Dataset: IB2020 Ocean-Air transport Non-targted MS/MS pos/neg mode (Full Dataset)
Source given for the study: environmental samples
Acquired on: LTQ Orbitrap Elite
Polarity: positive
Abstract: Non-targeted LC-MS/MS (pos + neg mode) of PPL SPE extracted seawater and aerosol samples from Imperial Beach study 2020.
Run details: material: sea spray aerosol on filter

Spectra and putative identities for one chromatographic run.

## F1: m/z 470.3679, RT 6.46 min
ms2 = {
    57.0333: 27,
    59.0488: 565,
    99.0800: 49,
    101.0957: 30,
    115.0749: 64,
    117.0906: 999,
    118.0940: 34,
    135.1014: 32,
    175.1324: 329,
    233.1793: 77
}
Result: C23H52NO8+; most likely C23H48O8 as [M+NH4]+. No structure assigned.
Fragment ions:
m/z 175.1324 C9H19O3+
m/z 117.0906 C6H13O2+
m/z 115.0749 C6H11O2+
m/z 99.0800 C6H11O+
m/z 59.0488 C3H7O+
Structure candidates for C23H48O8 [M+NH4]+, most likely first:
CCOCC(C)OCC(C)OCC(C)OCC(C)OCC(C)OCC(C)OCC(C)O: 0.19
CCOC(C)COC(C)COC(C)COC(C)COC(C)COC(C)COC(C)CO: 0.18
other: 0.63

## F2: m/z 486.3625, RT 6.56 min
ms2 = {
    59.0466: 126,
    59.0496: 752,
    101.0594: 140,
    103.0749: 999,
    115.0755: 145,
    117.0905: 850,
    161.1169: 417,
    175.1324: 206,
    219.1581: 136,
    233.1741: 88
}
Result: C23H52NO9+; most likely C23H48O9 as [M+NH4]+. No structure assigned.
Fragment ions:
m/z 233.1741 C12H25O4+
m/z 219.1581 C11H23O4+
m/z 175.1324 C9H19O3+
m/z 161.1169 C8H17O3+
m/z 117.0905 C6H13O2+
m/z 115.0755 C6H11O2+
m/z 103.0749 C5H11O2+
m/z 101.0594 C5H9O2+
m/z 59.0496 C3H7O+

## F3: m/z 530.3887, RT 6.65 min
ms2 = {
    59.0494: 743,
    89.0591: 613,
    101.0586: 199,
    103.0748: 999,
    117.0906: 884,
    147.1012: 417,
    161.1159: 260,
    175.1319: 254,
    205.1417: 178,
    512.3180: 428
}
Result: C25H56NO10+; most likely C25H52O10 as [M+NH4]+. No structure assigned.
Fragment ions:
m/z 175.1319 C9H19O3+
m/z 161.1159 C8H17O3+
m/z 147.1012 C7H15O3+
m/z 117.0906 C6H13O2+
m/z 103.0748 C5H11O2+
m/z 101.0586 C5H9O2+
m/z 89.0591 C4H9O2+
m/z 59.0494 C3H7O+
Structure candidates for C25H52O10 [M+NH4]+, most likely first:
CC(CO)OCC(C)OCC(C)OCC(C)OCC(C)OCC(C)OCC(C)OCCOCCO (in silico): 0.13
other: 0.87

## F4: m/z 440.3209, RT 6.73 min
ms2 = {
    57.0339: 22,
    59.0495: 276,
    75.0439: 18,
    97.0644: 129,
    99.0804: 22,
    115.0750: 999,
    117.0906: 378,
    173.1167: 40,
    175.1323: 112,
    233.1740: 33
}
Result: C21H46NO8+; most likely C21H42O8 as [M+NH4]+. No structure assigned. Likely class: Organooxygen compounds.
Fragment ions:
m/z 175.1323 C9H19O3+
m/z 117.0906 C6H13O2+
m/z 115.0750 C6H11O2+
m/z 97.0644 C6H9O+
m/z 59.0495 C3H7O+
Structure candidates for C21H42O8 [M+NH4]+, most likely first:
CC(O)COC(C)COC(C)COC(C)COC(C)COC(C)COCC1CO1 (in silico): 0.10
CC(=O)COC(C)COC(C)COC(C)COC(C)COC(C)COC(C)CO (in silico): 0.03
other: 0.87

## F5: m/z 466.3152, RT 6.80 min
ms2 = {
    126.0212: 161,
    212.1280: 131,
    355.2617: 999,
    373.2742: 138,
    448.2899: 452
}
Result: The ion is C26H44NO6+.
Fragment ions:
m/z 373.2742 C24H37O3+ loss of C2H7NO3
m/z 355.2617 C24H35O2+
m/z 212.1280 C11H18NO3+
Structure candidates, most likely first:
CC(CCC(=O)O)C1CCC2C3C(O)CC4CC(OC(=O)CN)CCC4(C)C3CC(O)C12C as [M+H]+: 0.26
CCCC(C)C1CCC2C3CCC4CC(O)(OC(=O)CN)C(=O)C(O)(O)C4(C)C3CCC12C as [M+H]+: 0.11
CCCC(C)C1CCC2C3CCC4CC(O)(O)C(=O)C(O)(NCC(=O)O)C4(C)C3CCC12C as [M+H]+: 0.08
CNC(=O)OC1CCC2(C)C(C1)CC(O)C1C2CC(O)C2(C)C(C(C)CCC(=O)O)CCC12 as [M+H]+: 0.07
CC(CCC(=O)OC1=CO1)C1CCC2C3C(O)CC4CC(O)CCC4(C)C3CC(O)C12C as [M+NH4]+: 0.04
other: 0.44

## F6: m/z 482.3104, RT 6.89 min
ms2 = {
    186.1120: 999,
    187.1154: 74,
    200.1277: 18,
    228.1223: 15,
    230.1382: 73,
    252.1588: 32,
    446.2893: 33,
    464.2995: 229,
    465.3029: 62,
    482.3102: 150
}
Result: The ion is C26H44NO7+.
Fragment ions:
m/z 482.3102 C26H44NO7+ precursor
m/z 464.2995 C26H42NO6+ loss of H2O
m/z 230.1382 C11H20NO4+
m/z 186.1120 C9H16NO3+

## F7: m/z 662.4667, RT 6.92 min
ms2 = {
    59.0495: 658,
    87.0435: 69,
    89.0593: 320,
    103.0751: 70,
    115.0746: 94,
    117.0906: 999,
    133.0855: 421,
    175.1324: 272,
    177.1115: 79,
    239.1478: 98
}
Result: C31H68NO13+; most likely C31H64O13 as [M+NH4]+. No structure assigned. Likely class: Organooxygen compounds.
Fragment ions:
m/z 239.1478 C10H23O6+
m/z 177.1115 C8H17O4+
m/z 175.1324 C9H19O3+
m/z 133.0855 C6H13O3+
m/z 117.0906 C6H13O2+
m/z 115.0746 C6H11O2+
m/z 103.0751 C5H11O2+
m/z 89.0593 C4H9O2+
m/z 87.0435 C4H7O2+
m/z 59.0495 C3H7O+
Structure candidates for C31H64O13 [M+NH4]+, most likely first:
CC(CO)OCC(C)OCC(C)OCC(C)OCC(C)OCC(C)OCC(C)OCCOCCOCCOCCOCCO (in silico): 0.17
other: 0.83

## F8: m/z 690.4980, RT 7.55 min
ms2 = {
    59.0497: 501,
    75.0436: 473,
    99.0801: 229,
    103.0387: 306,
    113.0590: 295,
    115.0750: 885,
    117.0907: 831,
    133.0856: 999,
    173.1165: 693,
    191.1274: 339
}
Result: C33H72NO13+; most likely C33H68O13 as [M+NH4]+. No structure assigned.
Fragment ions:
m/z 191.1274 C9H19O4+
m/z 173.1165 C9H17O3+
m/z 133.0856 C6H13O3+
m/z 117.0907 C6H13O2+
m/z 115.0750 C6H11O2+
m/z 113.0590 C6H9O2+
m/z 103.0387 C4H7O3+
m/z 99.0801 C6H11O+
m/z 75.0436 C3H7O2+
m/z 59.0497 C3H7O+

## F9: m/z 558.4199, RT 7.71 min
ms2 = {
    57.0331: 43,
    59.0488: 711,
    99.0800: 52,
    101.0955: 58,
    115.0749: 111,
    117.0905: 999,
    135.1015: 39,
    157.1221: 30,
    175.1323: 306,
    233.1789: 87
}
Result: C27H56O10, seen as [M+NH4]+; assigned to PPG (9), CC(O)COC(C)COC(C)COC(C)COC(C)COC(C)COC(C)COC(C)COC(C)CO. Likely class: Organooxygen compounds.
Fragment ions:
m/z 175.1323 C9H19O3+
m/z 117.0905 C6H13O2+
m/z 115.0749 C6H11O2+
m/z 101.0955 C6H13O+
m/z 99.0800 C6H11O+
m/z 59.0488 C3H7O+
m/z 57.0331 C3H5O+
Structure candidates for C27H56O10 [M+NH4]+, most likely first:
PPG (9), CC(O)COC(C)COC(C)COC(C)COC(C)COC(C)COC(C)COC(C)COC(C)CO: 0.95
other: 0.05

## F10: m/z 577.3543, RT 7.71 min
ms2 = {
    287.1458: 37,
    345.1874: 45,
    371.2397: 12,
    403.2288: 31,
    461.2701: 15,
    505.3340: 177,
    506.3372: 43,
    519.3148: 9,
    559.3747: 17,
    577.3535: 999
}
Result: C27H54NaO11+; most likely C27H54O11 as [M+Na]+. No structure assigned.
Fragment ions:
m/z 577.3535 C27H54NaO11+ precursor
m/z 461.2701 C21H42NaO9+
m/z 403.2288 C18H36NaO8+
m/z 371.2397 C18H36NaO6+
m/z 345.1874 C15H30NaO7+
m/z 287.1458 C12H24NaO6+
Structure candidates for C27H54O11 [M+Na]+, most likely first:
CC(O)COC(C)COC(C)COC(C)COC(C)COC(C)COC(C)COC(C)COCCC(=O)O: 0.25
CC(CO)OCC(C)OCC(C)OCC(C)OCC(C)OCC(C)OCC(C)OCC(C)OCCC(=O)O (in silico): 0.05
other: 0.70

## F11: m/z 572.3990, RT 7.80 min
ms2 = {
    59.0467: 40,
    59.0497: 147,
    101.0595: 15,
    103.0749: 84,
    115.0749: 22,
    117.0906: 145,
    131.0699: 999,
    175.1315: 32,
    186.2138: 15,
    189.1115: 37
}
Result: C27H58NO11+; most likely C27H54O11 as [M+NH4]+. No structure assigned.
Fragment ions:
m/z 131.0699 C6H11O3+
m/z 117.0906 C6H13O2+
m/z 103.0749 C5H11O2+
m/z 59.0497 C3H7O+
Structure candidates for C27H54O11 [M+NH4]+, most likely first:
CC(O)COC(C)COC(C)COC(C)COC(C)COC(C)COC(C)COC(C)COC(C)C(=O)O (in silico): 0.21
CC(O)COC(C)COC(C)COC(C)C(=O)OC(C)COC(C)COC(C)COC(C)COC(C)CO: 0.06
CC(O)COC(C)COC(C)COC(C)COC(C)COC(C)COC(C)COC(C)COCCC(=O)O: 0.04
other: 0.69

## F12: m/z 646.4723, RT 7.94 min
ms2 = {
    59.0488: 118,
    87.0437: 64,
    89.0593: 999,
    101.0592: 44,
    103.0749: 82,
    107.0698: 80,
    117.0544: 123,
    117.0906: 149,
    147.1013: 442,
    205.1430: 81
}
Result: C31H68NO12+; most likely C31H64O12 as [M+NH4]+. No structure assigned.
Fragment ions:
m/z 205.1430 C10H21O4+
m/z 147.1013 C7H15O3+
m/z 117.0906 C6H13O2+
m/z 117.0544 C5H9O3+
m/z 107.0698 C4H11O3+
m/z 103.0749 C5H11O2+
m/z 101.0592 C5H9O2+
m/z 89.0593 C4H9O2+
m/z 87.0437 C4H7O2+
m/z 59.0488 C3H7O+
Structure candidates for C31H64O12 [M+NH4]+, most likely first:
CC(CO)OCC(C)OCC(C)OCC(C)OCC(C)OCC(C)OCC(C)OCC(C)OCC(C)OCCOCCO (in silico): 0.13
COCC(O)COC(C)COC(C)COC(C)COC(C)COC(C)COC(C)COC(C)COC(C)COC(C)CO: 0.06
CC(O)COC(C)COC(C)COC(C)COC(C)COC(C)COC(C)COC(C)COC(C)COCCOCCO (in silico): 0.03
other: 0.78

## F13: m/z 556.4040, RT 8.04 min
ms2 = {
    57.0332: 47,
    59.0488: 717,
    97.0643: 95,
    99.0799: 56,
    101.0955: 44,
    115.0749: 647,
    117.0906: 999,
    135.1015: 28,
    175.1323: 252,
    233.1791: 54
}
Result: C27H58NO10+; most likely C27H54O10 as [M+NH4]+. No structure assigned. Likely class: Organooxygen compounds.
Fragment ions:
m/z 175.1323 C9H19O3+
m/z 117.0906 C6H13O2+
m/z 115.0749 C6H11O2+
m/z 101.0955 C6H13O+
m/z 99.0799 C6H11O+
m/z 97.0643 C6H9O+
m/z 59.0488 C3H7O+
m/z 57.0332 C3H5O+
Structure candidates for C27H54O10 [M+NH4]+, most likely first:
CC(O)COC(C)COC(C)COC(C)COC(C)COC(C)COC(C)COC(C)COCC1CO1 (in silico): 0.11
CC(CO)OCC(C)OCC(C)OCC(C)OCC(C)OCC(C)OCC(C)OCC(C)OCC1CO1 (in silico): 0.03
other: 0.86

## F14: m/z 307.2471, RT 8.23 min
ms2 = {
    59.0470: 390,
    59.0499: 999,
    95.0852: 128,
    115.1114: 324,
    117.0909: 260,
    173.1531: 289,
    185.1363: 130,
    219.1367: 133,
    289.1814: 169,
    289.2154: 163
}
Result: C16H35O5+; most likely C16H34O5 as [M+H]+. No structure assigned.
Fragment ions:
m/z 173.1531 C10H21O2+
m/z 117.0909 C6H13O2+
m/z 115.1114 C7H15O+
m/z 95.0852 C7H11+
m/z 59.0499 C3H7O+
Structure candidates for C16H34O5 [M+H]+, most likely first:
CCCCOCC(C)OCC(C)OCC(C)OCC(C)O: 0.13
2-[2-[2-(2-butoxypropoxy)propoxy]propoxy]propan-1-ol, CCCCOC(C)COC(C)COC(C)COC(C)CO: 0.04
other: 0.83

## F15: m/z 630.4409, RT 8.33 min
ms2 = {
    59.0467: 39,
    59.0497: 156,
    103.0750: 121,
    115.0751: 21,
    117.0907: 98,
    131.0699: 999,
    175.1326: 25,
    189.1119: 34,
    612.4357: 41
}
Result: C30H64NO12+; most likely C30H60O12 as [M+NH4]+. No structure assigned.
Fragment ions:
m/z 131.0699 C6H11O3+
m/z 117.0907 C6H13O2+
m/z 103.0750 C5H11O2+
m/z 59.0497 C3H7O+
Structure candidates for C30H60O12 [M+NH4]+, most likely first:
CC(O)COC(C)COC(C)COC(C)COC(C)COC(C)COC(C)COC(C)COC(C)COC(C)C(=O)O (in silico): 0.09
CC(O)COC(C)COC(C)COC(C)COC(C)COC(C)COC(C)COC(C)COC(C)COCCC(=O)O: 0.06
other: 0.85

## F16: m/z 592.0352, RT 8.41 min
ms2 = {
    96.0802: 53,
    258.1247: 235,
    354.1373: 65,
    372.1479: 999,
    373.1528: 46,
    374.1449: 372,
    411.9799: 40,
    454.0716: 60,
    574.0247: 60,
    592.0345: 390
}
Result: Unassigned.

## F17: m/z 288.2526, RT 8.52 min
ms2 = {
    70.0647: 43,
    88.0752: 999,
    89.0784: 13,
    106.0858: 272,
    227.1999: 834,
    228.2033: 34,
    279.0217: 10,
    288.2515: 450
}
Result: [M+H]+ of C16H33NO3: Lauryl diethanolamide, CCCCCCCCCCCC(=O)N(CCO)CCO, or an isomer much like it. Likely class: Fatty Acyls.
Fragment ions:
m/z 288.2515 C16H34NO3+ precursor
m/z 227.1999 C14H27O2+ loss of C2H7NO
m/z 106.0858 C4H12NO2+
m/z 88.0752 C4H10NO+
m/z 70.0647 C4H8N+
Structure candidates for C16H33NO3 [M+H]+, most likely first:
Lauryl diethanolamide, CCCCCCCCCCCC(=O)N(CCO)CCO: 0.15
other: 0.85

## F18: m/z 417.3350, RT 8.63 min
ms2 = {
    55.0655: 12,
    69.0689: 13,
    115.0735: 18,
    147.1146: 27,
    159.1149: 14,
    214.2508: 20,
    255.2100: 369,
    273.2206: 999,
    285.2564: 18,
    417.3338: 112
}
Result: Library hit: Tigogenin; C27H44O3; [M+H]+; CC1CCC2(OC1)OC1CC3C4CCC5CC(O)CCC5(C)C4CCC3(C)C1C2C.
Fragment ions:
m/z 417.3338 C27H45O3+ precursor
m/z 285.2564 C21H33+
m/z 273.2206 C19H29O+
m/z 255.2100 C19H27+
m/z 69.0689 C5H9+

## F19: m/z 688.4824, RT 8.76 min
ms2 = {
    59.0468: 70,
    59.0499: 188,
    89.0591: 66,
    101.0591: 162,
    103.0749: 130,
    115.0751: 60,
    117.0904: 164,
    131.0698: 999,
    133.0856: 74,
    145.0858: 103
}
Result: C33H70NO13+; most likely C33H66O13 as [M+NH4]+. No structure assigned.
Fragment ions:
m/z 145.0858 C7H13O3+
m/z 133.0856 C6H13O3+
m/z 131.0698 C6H11O3+
m/z 117.0904 C6H13O2+
m/z 115.0751 C6H11O2+
m/z 103.0749 C5H11O2+
m/z 101.0591 C5H9O2+
m/z 89.0591 C4H9O2+
m/z 59.0499 C3H7O+
Structure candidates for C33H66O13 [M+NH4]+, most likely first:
CC(O)COC(C)COC(C)COC(C)COC(C)COC(C)COC(C)COC(C)COC(C)COC(C)COC(C)C(=O)O (in silico): 0.12
CC(O)COC(C)COC(C)COC(C)COC(C)COC(C)COC(C)COC(C)COC(C)COC(C)COCCC(=O)O: 0.06
other: 0.82

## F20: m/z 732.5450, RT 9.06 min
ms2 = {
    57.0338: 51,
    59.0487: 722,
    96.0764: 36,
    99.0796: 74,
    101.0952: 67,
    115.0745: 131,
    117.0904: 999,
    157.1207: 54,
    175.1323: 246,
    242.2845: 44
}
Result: C36H74O13, seen as [M+NH4]+; assigned to PPG (12), CC(O)COC(C)COC(C)COC(C)COC(C)COC(C)COC(C)COC(C)COC(C)COC(C)COC(C)COC(C)CO.
Fragment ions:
m/z 242.2845 C16H36N+
m/z 175.1323 C9H19O3+
m/z 117.0904 C6H13O2+
m/z 115.0745 C6H11O2+
m/z 101.0952 C6H13O+
m/z 99.0796 C6H11O+
m/z 59.0487 C3H7O+
m/z 57.0338 C3H5O+
Structure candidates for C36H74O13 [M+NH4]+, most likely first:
PPG (12), CC(O)COC(C)COC(C)COC(C)COC(C)COC(C)COC(C)COC(C)COC(C)COC(C)COC(C)COC(C)CO: 0.92
other: 0.08
